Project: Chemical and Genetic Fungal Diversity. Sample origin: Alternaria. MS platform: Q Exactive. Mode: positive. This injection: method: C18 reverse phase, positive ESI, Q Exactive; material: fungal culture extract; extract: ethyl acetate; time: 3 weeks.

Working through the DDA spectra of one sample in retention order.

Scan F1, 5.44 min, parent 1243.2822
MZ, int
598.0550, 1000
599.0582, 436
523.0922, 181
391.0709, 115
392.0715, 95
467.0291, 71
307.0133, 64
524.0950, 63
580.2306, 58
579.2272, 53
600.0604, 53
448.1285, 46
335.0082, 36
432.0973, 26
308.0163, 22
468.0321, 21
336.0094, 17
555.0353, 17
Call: No confident match or formula.

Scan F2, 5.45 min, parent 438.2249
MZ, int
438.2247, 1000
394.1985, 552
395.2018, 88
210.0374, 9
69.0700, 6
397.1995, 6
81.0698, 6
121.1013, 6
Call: Likely formula C24H33NO5 ([M+Na]+, ion C24H33NNaO5+).
Peak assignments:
  394.1985 C22H29NNaO4+ (loss of C2H4O)
  438.2247 C24H33NNaO5+ (precursor)

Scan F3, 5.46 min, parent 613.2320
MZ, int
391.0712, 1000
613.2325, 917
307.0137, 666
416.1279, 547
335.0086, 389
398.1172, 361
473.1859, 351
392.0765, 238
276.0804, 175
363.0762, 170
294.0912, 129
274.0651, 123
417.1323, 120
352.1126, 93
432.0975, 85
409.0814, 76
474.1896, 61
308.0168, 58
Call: Not annotated.

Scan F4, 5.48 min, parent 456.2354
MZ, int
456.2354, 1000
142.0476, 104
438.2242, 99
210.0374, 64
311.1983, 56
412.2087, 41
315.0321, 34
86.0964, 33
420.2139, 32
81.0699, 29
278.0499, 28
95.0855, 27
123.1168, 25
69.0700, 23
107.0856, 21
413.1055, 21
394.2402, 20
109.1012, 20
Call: Likely formula C24H35NO6 ([M+Na]+, ion C24H35NNaO6+).
Peak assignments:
  69.0700 C5H9+
  81.0699 C6H9+
  86.0964 C5H12N+
  95.0855 C7H11+
  107.0856 C8H11+
  109.1012 C8H13+
  123.1168 C9H15+
  142.0476 C4H9NNaO3+
  210.0374 C7H9NNaO5+
  311.1983 C19H28NaO2+
  412.2087 C22H31NNaO5+ (loss of C2H4O)
  438.2242 C24H33NNaO5+ (loss of H2O)
  456.2354 C24H35NNaO6+ (precursor)

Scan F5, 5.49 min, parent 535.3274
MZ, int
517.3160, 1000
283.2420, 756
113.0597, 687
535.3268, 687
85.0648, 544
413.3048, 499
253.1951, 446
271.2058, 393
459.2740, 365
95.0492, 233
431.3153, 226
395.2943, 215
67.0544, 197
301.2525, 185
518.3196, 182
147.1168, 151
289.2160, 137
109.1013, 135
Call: Likely formula C30H46O8 ([M+H]+, ion C30H47O8+). Class: Steroids and steroid derivatives.
Peak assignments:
  67.0544 C5H7+
  85.0648 C5H9O+
  95.0492 C6H7O+
  109.1013 C8H13+
  113.0597 C6H9O2+
  147.1168 C11H15+
  253.1951 C19H25+
  271.2058 C19H27O+
  283.2420 C21H31+
  289.2160 C19H29O2+
  301.2525 C21H33O+
  395.2943 C27H39O2+
  413.3048 C27H41O3+
  431.3153 C27H43O4+
  459.2740 C27H39O6+ (loss of C3H8O2)
  517.3160 C30H45O7+ (loss of H2O)
  535.3268 C30H47O8+ (precursor)

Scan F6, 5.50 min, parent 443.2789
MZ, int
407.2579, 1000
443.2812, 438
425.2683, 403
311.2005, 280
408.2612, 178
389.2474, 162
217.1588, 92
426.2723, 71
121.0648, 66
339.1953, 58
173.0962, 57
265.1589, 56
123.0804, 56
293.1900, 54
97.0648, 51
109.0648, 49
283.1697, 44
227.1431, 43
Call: Composition C27H39O5+; not identified further.
Peak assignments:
  97.0648 C6H9O+
  109.0648 C7H9O+
  121.0648 C8H9O+
  123.0804 C8H11O+
  173.0962 C12H13O+
  217.1588 C15H21O+
  227.1431 C16H19O+
  265.1589 C19H21O+
  283.1697 C19H23O2+
  293.1900 C21H25O+
  311.2005 C21H27O2+
  339.1953 C22H27O3+
  389.2474 C27H33O2+ (loss of 3 H2O)
  407.2579 C27H35O3+ (loss of 2 H2O)
  425.2683 C27H37O4+ (loss of H2O)
  443.2812 C27H39O5+ (precursor)

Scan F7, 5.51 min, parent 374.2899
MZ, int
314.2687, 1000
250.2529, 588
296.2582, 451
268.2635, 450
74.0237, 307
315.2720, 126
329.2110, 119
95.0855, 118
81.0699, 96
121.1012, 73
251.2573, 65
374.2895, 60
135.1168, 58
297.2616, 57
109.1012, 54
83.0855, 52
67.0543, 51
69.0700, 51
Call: Likely formula C20H39NO5 ([M+H]+, ion C20H40NO5+). Class: Carboxylic acids and derivatives.
Candidates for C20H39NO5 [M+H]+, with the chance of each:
  CCCCCCCCCCCCCC(CC(O)C(N)C(=O)O)OC(C)=O (in silico), p=0.12
  not listed, p=0.88
Peak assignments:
  67.0543 C5H7+
  69.0700 C5H9+
  74.0237 C2H4NO2+
  81.0699 C6H9+
  83.0855 C6H11+
  95.0855 C7H11+
  109.1012 C8H13+
  121.1012 C9H13+
  135.1168 C10H15+
  250.2529 C17H32N+
  268.2635 C17H34NO+
  296.2582 C18H34NO2+ (loss of C2H6O3)
  314.2687 C18H36NO3+ (loss of C2H4O2)
  374.2895 C20H40NO5+ (precursor)

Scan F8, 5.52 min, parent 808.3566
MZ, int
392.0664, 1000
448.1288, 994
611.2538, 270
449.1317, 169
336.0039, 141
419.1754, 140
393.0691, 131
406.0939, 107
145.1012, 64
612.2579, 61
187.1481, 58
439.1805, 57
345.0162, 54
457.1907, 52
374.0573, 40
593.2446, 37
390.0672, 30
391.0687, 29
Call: No confident match or formula.

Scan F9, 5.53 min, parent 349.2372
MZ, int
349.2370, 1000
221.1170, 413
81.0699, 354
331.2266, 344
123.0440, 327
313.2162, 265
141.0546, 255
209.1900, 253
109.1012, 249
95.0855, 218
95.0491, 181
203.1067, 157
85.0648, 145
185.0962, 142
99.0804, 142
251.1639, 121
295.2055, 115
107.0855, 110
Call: Composition C21H33O4+; not identified further. Class: Prenol lipids.
Peak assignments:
  81.0699 C6H9+
  85.0648 C5H9O+
  95.0491 C6H7O+
  95.0855 C7H11+
  99.0804 C6H11O+
  107.0855 C8H11+
  109.1012 C8H13+
  123.0440 C7H7O2+
  141.0546 C7H9O3+
  185.0962 C13H13O+
  203.1067 C13H15O2+
  209.1900 C14H25O+
  221.1170 C13H17O3+
  251.1639 C15H23O3+ (loss of C6H10O)
  295.2055 C21H27O+ (loss of 3 H2O)
  313.2162 C21H29O2+ (loss of 2 H2O)
  331.2266 C21H31O3+ (loss of H2O)
  349.2370 C21H33O4+ (precursor)

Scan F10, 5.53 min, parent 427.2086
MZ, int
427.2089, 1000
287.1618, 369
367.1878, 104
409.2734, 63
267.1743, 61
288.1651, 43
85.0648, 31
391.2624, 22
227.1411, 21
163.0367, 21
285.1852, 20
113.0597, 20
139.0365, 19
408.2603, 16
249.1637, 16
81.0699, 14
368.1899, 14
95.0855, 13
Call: Likely formula C23H32O6 ([M+Na]+, ion C23H32NaO6+).
Peak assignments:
  85.0648 C5H9O+
  113.0597 C6H9O2+
  139.0365 C5H8NaO3+
  163.0367 C7H8NaO3+
  227.1411 C14H20NaO+
  249.1637 C19H21+
  267.1743 C19H23O+
  285.1852 C19H25O2+
  287.1618 C16H24NaO3+
  367.1878 C21H28NaO4+ (loss of C2H4O2)
  427.2089 C23H32NaO6+ (precursor)

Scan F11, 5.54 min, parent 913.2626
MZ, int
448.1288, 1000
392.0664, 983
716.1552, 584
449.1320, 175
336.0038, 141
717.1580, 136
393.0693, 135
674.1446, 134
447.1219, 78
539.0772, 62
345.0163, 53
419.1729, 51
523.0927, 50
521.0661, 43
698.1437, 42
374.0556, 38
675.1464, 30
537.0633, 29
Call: Unknown.

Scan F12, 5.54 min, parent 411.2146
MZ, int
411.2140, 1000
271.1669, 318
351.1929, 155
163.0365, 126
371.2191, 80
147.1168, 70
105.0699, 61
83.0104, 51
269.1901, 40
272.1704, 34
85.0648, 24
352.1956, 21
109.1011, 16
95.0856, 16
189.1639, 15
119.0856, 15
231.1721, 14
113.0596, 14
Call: Likely formula C23H32O5 ([M+Na]+, ion C23H32NaO5+).
Peak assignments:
  83.0104 C2H4NaO2+
  85.0648 C5H9O+
  95.0856 C7H11+
  105.0699 C8H9+
  109.1011 C8H13+
  113.0596 C6H9O2+
  119.0856 C9H11+
  147.1168 C11H15+
  163.0365 C7H8NaO3+
  189.1639 C14H21+
  231.1721 C14H24NaO+
  269.1901 C19H25O+
  271.1669 C16H24NaO2+
  351.1929 C21H28NaO3+ (loss of C2H4O2)
  411.2140 C23H32NaO5+ (precursor)

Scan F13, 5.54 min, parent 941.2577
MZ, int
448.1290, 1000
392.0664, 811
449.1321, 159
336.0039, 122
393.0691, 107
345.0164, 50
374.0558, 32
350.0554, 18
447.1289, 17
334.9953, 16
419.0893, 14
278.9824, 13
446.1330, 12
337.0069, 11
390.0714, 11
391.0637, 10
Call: No annotation.

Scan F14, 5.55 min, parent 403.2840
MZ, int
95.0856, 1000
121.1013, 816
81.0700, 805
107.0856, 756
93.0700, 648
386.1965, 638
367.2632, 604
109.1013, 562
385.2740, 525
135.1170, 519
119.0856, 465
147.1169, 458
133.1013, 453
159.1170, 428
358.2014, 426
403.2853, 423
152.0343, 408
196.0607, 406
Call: Composition C25H39O4+; not identified further.
Peak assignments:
  81.0700 C6H9+
  93.0700 C7H9+
  95.0856 C7H11+
  107.0856 C8H11+
  109.1013 C8H13+
  119.0856 C9H11+
  121.1013 C9H13+
  133.1013 C10H13+
  135.1170 C10H15+
  147.1169 C11H15+
  159.1170 C12H15+
  367.2632 C25H35O2+ (loss of 2 H2O)
  385.2740 C25H37O3+ (loss of H2O)
  403.2853 C25H39O4+ (precursor)

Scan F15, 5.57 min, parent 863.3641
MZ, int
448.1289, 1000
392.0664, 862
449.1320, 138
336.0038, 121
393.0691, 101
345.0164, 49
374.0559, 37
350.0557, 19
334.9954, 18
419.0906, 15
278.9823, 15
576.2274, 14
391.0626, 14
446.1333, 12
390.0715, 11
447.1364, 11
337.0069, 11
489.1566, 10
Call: No confident match or formula.

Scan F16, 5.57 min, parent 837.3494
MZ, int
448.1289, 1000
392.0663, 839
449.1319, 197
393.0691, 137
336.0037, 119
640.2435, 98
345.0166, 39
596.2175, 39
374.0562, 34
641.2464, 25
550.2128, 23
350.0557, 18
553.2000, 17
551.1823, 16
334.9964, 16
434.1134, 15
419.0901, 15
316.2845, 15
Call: No annotation.

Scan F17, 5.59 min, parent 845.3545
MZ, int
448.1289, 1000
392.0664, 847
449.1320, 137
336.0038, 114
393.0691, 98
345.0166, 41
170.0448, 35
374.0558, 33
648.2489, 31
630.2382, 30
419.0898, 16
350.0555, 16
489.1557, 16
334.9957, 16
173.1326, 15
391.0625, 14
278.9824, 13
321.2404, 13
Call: Unknown.

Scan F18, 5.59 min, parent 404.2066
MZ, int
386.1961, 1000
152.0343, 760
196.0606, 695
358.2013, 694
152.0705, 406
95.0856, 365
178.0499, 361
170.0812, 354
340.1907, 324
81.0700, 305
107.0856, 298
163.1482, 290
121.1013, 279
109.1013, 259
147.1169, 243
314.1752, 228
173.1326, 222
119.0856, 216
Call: Likely formula C22H29NO6 ([M+H]+, ion C22H30NO6+).
Peak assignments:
  81.0700 C6H9+
  95.0856 C7H11+
  107.0856 C8H11+
  109.1013 C8H13+
  119.0856 C9H11+
  121.1013 C9H13+
  147.1169 C11H15+
  152.0343 C7H6NO3+
  152.0705 C8H10NO2+
  163.1482 C12H19+
  170.0812 C8H12NO3+
  173.1326 C13H17+
  178.0499 C9H8NO3+
  196.0606 C9H10NO4+
  314.1752 C19H24NO3+ (loss of C3H6O3)
  340.1907 C21H26NO3+ (loss of CH2O2 + H2O)
  358.2013 C21H28NO4+ (loss of CH2O2)
  386.1961 C22H28NO5+ (loss of H2O)

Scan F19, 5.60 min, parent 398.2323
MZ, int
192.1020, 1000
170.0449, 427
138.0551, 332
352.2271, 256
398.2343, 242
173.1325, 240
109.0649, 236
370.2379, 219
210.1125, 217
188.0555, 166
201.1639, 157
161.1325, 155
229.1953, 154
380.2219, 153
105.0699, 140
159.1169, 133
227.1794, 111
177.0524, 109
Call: Composition C24H32NO4+; not identified further.
Peak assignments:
  105.0699 C8H9+
  109.0649 C7H9O+
  138.0551 C7H8NO2+
  159.1169 C12H15+
  161.1325 C12H17+
  170.0449 C7H8NO4+
  173.1325 C13H17+
  192.1020 C11H14NO2+
  201.1639 C15H21+
  210.1125 C11H16NO3+
  227.1794 C17H23+
  229.1953 C17H25+
  352.2271 C23H30NO2+ (loss of CH2O2)
  370.2379 C23H32NO3+ (loss of CO)
  380.2219 C24H30NO3+ (loss of H2O)
  398.2343 C24H32NO4+ (precursor)

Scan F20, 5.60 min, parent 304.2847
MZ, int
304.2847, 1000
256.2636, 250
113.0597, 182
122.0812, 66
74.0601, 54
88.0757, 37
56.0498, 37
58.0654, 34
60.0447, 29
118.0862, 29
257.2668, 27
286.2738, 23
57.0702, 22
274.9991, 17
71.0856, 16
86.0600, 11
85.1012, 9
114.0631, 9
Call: Composition C17H38NO3+; not identified further. Class: Organonitrogen compounds.
Peak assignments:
  56.0498 C3H6N+
  57.0702 C4H9+
  58.0654 C3H8N+
  60.0447 C2H6NO+
  71.0856 C5H11+
  74.0601 C3H8NO+
  86.0600 C4H8NO+
  88.0757 C4H10NO+
  113.0597 C6H9O2+
  118.0862 C5H12NO2+
  122.0812 C4H12NO3+
  256.2636 C16H34NO+ (loss of CH4O2)
  286.2738 C17H36NO2+ (loss of H2O)
  304.2847 C17H38NO3+ (precursor)
